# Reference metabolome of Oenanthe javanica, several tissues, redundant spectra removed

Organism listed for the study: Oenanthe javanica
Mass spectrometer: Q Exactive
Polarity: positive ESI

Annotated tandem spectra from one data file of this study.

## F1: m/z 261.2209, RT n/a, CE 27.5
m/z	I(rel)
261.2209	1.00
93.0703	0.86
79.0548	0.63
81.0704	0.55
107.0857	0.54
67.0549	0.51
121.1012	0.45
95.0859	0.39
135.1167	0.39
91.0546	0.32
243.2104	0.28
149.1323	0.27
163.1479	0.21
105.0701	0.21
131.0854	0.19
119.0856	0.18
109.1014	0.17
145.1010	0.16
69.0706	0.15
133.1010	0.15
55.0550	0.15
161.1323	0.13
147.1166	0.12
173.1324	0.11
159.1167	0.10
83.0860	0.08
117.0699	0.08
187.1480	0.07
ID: The ion is C18H29O+. (p = 1.00).
Peak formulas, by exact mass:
  261.2209 = C18H29O+ precursor
  243.2104 = C18H27+ loss of H2O
  187.1480 = C14H19+ loss of C4H10O
  173.1324 = C13H17+ loss of C5H12O
  163.1479 = C12H19+ loss of C6H10O
  161.1323 = C12H17+ loss of C6H12O
  159.1167 = C12H15+ loss of C6H14O
  149.1323 = C11H17+ loss of C7H12O
  147.1166 = C11H15+ loss of C7H14O
  145.1010 = C11H13+ loss of C7H16O
  135.1167 = C10H15+ loss of C8H14O
  133.1010 = C10H13+ loss of C8H16O
  131.0854 = C10H11+ loss of C8H18O
  121.1012 = C9H13+ loss of C9H16O
  119.0856 = C9H11+ loss of C9H18O
  117.0699 = C9H9+ loss of C9H20O
  109.1014 = C8H13+ loss of C10H16O
  107.0857 = C8H11+ loss of C10H18O
  105.0701 = C8H9+ loss of C10H20O
  95.0859 = C7H11+ loss of C11H18O
  93.0703 = C7H9+ loss of C11H20O
  91.0546 = C7H7+ loss of C11H22O
  83.0860 = C6H11+ loss of C12H18O
  81.0704 = C6H9+ loss of C12H20O
  79.0548 = C6H7+ loss of C12H22O
  69.0706 = C5H9+ loss of C13H20O
  67.0549 = C5H7+ loss of C13H22O
  55.0550 = C4H7+

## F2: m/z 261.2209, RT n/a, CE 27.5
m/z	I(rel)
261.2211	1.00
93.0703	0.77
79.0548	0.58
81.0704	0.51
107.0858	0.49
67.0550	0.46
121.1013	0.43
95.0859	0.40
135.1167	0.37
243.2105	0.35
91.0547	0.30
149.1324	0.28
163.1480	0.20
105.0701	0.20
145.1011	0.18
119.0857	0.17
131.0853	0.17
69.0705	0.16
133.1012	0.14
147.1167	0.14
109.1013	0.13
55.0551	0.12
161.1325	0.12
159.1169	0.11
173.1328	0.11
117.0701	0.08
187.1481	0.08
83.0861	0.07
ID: The ion is C18H29O+. (p = 1.00).
Peak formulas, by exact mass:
  261.2211 = C18H29O+ precursor
  243.2105 = C18H27+ loss of H2O
  187.1481 = C14H19+ loss of C4H10O
  173.1328 = C13H17+ loss of C5H12O
  163.1480 = C12H19+ loss of C6H10O
  161.1325 = C12H17+ loss of C6H12O
  159.1169 = C12H15+ loss of C6H14O
  149.1324 = C11H17+ loss of C7H12O
  147.1167 = C11H15+ loss of C7H14O
  145.1011 = C11H13+ loss of C7H16O
  135.1167 = C10H15+ loss of C8H14O
  133.1012 = C10H13+ loss of C8H16O
  131.0853 = C10H11+ loss of C8H18O
  121.1013 = C9H13+ loss of C9H16O
  119.0857 = C9H11+ loss of C9H18O
  117.0701 = C9H9+ loss of C9H20O
  109.1013 = C8H13+ loss of C10H16O
  107.0858 = C8H11+ loss of C10H18O
  105.0701 = C8H9+ loss of C10H20O
  95.0859 = C7H11+ loss of C11H18O
  93.0703 = C7H9+ loss of C11H20O
  91.0547 = C7H7+ loss of C11H22O
  83.0861 = C6H11+ loss of C12H18O
  81.0704 = C6H9+ loss of C12H20O
  79.0548 = C6H7+ loss of C12H22O
  69.0705 = C5H9+ loss of C13H20O
  67.0550 = C5H7+ loss of C13H22O
  55.0551 = C4H7+

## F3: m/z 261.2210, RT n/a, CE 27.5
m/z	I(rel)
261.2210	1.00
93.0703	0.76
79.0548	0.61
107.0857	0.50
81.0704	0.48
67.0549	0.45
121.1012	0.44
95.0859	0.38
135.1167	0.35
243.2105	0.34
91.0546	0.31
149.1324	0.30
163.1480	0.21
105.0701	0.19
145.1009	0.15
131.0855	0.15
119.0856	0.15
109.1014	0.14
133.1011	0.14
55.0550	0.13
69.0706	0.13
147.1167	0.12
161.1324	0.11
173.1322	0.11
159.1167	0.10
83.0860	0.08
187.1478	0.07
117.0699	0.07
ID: The ion is C18H29O+. (p = 1.00).
Peak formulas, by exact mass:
  261.2210 = C18H29O+ precursor
  243.2105 = C18H27+ loss of H2O
  187.1478 = C14H19+ loss of C4H10O
  173.1322 = C13H17+ loss of C5H12O
  163.1480 = C12H19+ loss of C6H10O
  161.1324 = C12H17+ loss of C6H12O
  159.1167 = C12H15+ loss of C6H14O
  149.1324 = C11H17+ loss of C7H12O
  147.1167 = C11H15+ loss of C7H14O
  145.1009 = C11H13+ loss of C7H16O
  135.1167 = C10H15+ loss of C8H14O
  133.1011 = C10H13+ loss of C8H16O
  131.0855 = C10H11+ loss of C8H18O
  121.1012 = C9H13+ loss of C9H16O
  119.0856 = C9H11+ loss of C9H18O
  117.0699 = C9H9+ loss of C9H20O
  109.1014 = C8H13+ loss of C10H16O
  107.0857 = C8H11+ loss of C10H18O
  105.0701 = C8H9+ loss of C10H20O
  95.0859 = C7H11+ loss of C11H18O
  93.0703 = C7H9+ loss of C11H20O
  91.0546 = C7H7+ loss of C11H22O
  83.0860 = C6H11+ loss of C12H18O
  81.0704 = C6H9+ loss of C12H20O
  79.0548 = C6H7+ loss of C12H22O
  69.0706 = C5H9+ loss of C13H20O
  67.0549 = C5H7+ loss of C13H22O
  55.0550 = C4H7+

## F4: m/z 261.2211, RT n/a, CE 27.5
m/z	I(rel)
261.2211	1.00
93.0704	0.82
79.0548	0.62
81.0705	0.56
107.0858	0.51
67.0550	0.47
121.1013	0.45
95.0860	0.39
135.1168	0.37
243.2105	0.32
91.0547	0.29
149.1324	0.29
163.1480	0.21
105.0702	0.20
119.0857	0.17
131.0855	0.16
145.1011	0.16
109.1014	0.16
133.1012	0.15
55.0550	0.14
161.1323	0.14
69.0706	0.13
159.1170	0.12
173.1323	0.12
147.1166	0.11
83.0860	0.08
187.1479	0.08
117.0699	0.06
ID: The ion is C18H29O+. (p = 1.00).
Peak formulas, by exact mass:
  261.2211 = C18H29O+ precursor
  243.2105 = C18H27+ loss of H2O
  187.1479 = C14H19+ loss of C4H10O
  173.1323 = C13H17+ loss of C5H12O
  163.1480 = C12H19+ loss of C6H10O
  161.1323 = C12H17+ loss of C6H12O
  159.1170 = C12H15+ loss of C6H14O
  149.1324 = C11H17+ loss of C7H12O
  147.1166 = C11H15+ loss of C7H14O
  145.1011 = C11H13+ loss of C7H16O
  135.1168 = C10H15+ loss of C8H14O
  133.1012 = C10H13+ loss of C8H16O
  131.0855 = C10H11+ loss of C8H18O
  121.1013 = C9H13+ loss of C9H16O
  119.0857 = C9H11+ loss of C9H18O
  117.0699 = C9H9+ loss of C9H20O
  109.1014 = C8H13+ loss of C10H16O
  107.0858 = C8H11+ loss of C10H18O
  105.0702 = C8H9+ loss of C10H20O
  95.0860 = C7H11+ loss of C11H18O
  93.0704 = C7H9+ loss of C11H20O
  91.0547 = C7H7+ loss of C11H22O
  83.0860 = C6H11+ loss of C12H18O
  81.0705 = C6H9+ loss of C12H20O
  79.0548 = C6H7+ loss of C12H22O
  69.0706 = C5H9+ loss of C13H20O
  67.0550 = C5H7+ loss of C13H22O
  55.0550 = C4H7+

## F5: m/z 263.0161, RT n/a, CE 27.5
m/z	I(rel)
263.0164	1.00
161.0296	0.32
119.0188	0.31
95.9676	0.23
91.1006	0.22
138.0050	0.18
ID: Unknown.

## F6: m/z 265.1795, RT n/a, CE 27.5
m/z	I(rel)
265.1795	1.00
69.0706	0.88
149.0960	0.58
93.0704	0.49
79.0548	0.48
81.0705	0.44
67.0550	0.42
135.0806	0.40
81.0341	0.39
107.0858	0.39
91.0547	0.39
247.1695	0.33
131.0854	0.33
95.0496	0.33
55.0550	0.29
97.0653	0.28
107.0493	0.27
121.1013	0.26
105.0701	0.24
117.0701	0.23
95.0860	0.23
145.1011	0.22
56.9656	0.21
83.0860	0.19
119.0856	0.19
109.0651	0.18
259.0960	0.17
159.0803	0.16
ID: The ion is C16H25O3+. (p = 0.99).
Peak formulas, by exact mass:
  265.1795 = C16H25O3+ precursor
  247.1695 = C16H23O2+ loss of H2O
  149.0960 = C10H13O+ loss of C6H12O2
  145.1011 = C11H13+ loss of C5H12O3
  135.0806 = C9H11O+ loss of C7H14O2
  131.0854 = C10H11+ loss of C6H14O3
  121.1013 = C9H13+ loss of C7H12O3
  119.0856 = C9H11+ loss of C7H14O3
  117.0701 = C9H9+ loss of C7H16O3
  109.0651 = C7H9O+ loss of C9H16O2
  107.0858 = C8H11+ loss of C8H14O3
  107.0493 = C7H7O+ loss of C9H18O2
  105.0701 = C8H9+ loss of C8H16O3
  97.0653 = C6H9O+ loss of C10H16O2
  95.0860 = C7H11+ loss of C9H14O3
  95.0496 = C6H7O+ loss of C10H18O2
  93.0704 = C7H9+ loss of C9H16O3
  91.0547 = C7H7+ loss of C9H18O3
  83.0860 = C6H11+ loss of C10H14O3
  81.0705 = C6H9+ loss of C10H16O3
  81.0341 = C5H5O+ loss of C11H20O2
  79.0548 = C6H7+ loss of C10H18O3
  69.0706 = C5H9+ loss of C11H16O3
  67.0550 = C5H7+ loss of C11H18O3
  55.0550 = C4H7+

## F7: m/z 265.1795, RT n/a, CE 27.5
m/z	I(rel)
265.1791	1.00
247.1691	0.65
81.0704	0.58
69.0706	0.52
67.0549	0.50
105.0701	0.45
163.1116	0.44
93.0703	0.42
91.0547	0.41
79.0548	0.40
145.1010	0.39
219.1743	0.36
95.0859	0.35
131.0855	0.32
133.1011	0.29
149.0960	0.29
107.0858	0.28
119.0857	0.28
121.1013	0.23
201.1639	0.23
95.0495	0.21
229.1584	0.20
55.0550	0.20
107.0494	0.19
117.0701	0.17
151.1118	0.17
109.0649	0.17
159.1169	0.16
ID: The ion is C16H25O3+. (p = 1.00).
Peak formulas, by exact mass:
  265.1791 = C16H25O3+ precursor
  247.1691 = C16H23O2+ loss of H2O
  229.1584 = C16H21O+ loss of 2 H2O
  219.1743 = C15H23O+ loss of CH2O2
  201.1639 = C15H21+ loss of CH2O2 + H2O
  163.1116 = C11H15O+ loss of C5H10O2
  159.1169 = C12H15+ loss of C4H10O3
  151.1118 = C10H15O+ loss of C6H10O2
  149.0960 = C10H13O+ loss of C6H12O2
  145.1010 = C11H13+ loss of C5H12O3
  133.1011 = C10H13+ loss of C6H12O3
  131.0855 = C10H11+ loss of C6H14O3
  121.1013 = C9H13+ loss of C7H12O3
  119.0857 = C9H11+ loss of C7H14O3
  117.0701 = C9H9+ loss of C7H16O3
  109.0649 = C7H9O+ loss of C9H16O2
  107.0858 = C8H11+ loss of C8H14O3
  107.0494 = C7H7O+ loss of C9H18O2
  105.0701 = C8H9+ loss of C8H16O3
  95.0859 = C7H11+ loss of C9H14O3
  95.0495 = C6H7O+ loss of C10H18O2
  93.0703 = C7H9+ loss of C9H16O3
  91.0547 = C7H7+ loss of C9H18O3
  81.0704 = C6H9+ loss of C10H16O3
  79.0548 = C6H7+ loss of C10H18O3
  69.0706 = C5H9+ loss of C11H16O3
  67.0549 = C5H7+ loss of C11H18O3
  55.0550 = C4H7+

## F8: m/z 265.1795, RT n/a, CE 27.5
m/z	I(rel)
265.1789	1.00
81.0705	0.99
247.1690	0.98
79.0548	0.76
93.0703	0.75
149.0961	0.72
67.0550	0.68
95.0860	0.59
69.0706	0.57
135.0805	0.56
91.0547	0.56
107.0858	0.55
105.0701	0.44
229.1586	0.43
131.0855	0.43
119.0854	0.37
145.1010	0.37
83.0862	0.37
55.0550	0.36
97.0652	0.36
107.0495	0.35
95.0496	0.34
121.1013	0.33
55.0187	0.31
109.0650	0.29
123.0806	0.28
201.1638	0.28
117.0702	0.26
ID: The ion is C16H25O3+. (p = 1.00).
Peak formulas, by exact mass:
  265.1789 = C16H25O3+ precursor
  247.1690 = C16H23O2+ loss of H2O
  229.1586 = C16H21O+ loss of 2 H2O
  201.1638 = C15H21+ loss of CH2O2 + H2O
  149.0961 = C10H13O+ loss of C6H12O2
  145.1010 = C11H13+ loss of C5H12O3
  135.0805 = C9H11O+ loss of C7H14O2
  131.0855 = C10H11+ loss of C6H14O3
  123.0806 = C8H11O+ loss of C8H14O2
  121.1013 = C9H13+ loss of C7H12O3
  119.0854 = C9H11+ loss of C7H14O3
  117.0702 = C9H9+ loss of C7H16O3
  109.0650 = C7H9O+ loss of C9H16O2
  107.0858 = C8H11+ loss of C8H14O3
  107.0495 = C7H7O+ loss of C9H18O2
  105.0701 = C8H9+ loss of C8H16O3
  97.0652 = C6H9O+ loss of C10H16O2
  95.0860 = C7H11+ loss of C9H14O3
  95.0496 = C6H7O+ loss of C10H18O2
  93.0703 = C7H9+ loss of C9H16O3
  91.0547 = C7H7+ loss of C9H18O3
  83.0862 = C6H11+ loss of C10H14O3
  81.0705 = C6H9+ loss of C10H16O3
  79.0548 = C6H7+ loss of C10H18O3
  69.0706 = C5H9+ loss of C11H16O3
  67.0550 = C5H7+ loss of C11H18O3
  55.0550 = C4H7+
  55.0187 = C3H3O+
